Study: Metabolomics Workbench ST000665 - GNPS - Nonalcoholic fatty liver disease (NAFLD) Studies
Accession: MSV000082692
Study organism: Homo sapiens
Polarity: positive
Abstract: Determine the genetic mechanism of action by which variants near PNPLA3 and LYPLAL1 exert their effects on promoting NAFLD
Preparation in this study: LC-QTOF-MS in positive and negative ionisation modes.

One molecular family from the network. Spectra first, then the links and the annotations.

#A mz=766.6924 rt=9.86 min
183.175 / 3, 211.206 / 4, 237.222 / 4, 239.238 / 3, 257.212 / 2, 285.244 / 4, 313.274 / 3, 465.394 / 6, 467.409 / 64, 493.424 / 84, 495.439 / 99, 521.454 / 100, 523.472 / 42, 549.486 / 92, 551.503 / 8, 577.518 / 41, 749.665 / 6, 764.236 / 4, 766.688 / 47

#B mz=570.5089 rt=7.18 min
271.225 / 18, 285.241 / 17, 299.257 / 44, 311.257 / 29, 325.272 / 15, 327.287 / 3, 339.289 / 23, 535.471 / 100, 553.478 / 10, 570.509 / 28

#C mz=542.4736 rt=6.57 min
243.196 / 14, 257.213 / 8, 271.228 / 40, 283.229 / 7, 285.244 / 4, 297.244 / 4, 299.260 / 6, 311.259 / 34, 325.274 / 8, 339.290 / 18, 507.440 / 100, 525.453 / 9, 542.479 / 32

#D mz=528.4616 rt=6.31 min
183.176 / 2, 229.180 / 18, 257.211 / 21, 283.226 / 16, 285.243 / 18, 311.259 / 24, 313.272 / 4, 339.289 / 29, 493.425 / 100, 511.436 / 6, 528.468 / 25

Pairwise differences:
D to B: +42.047, +C3H6
D to C: +14.012, +CH2
D to A: +238.231, +C16H30O

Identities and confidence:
D: Fragments are those of a diacylglycerol. Mass fits DG 28:1, C31H58O5, as [M+NH4]+.
B: Fragment formulas: 535.471 C34H63O4+, 299.257 C18H35O3+. Fragments are those of a diacylglycerol. Mass fits DG 31:1, C34H64O5, as [M+NH4]+.
C: Ion C32H64NO5+, likely [M+NH4]+ of C32H60O5; structure open.
A: Main product ions: 549.486 C35H65O4+, 523.472 C33H63O4+, 521.454 C33H61O4+, 495.439 C31H59O4+, 493.424 C31H57O4+, 467.409 C29H55O4+. Level 3: TG 44:1 | C47H88O6 | [M+NH4]+.
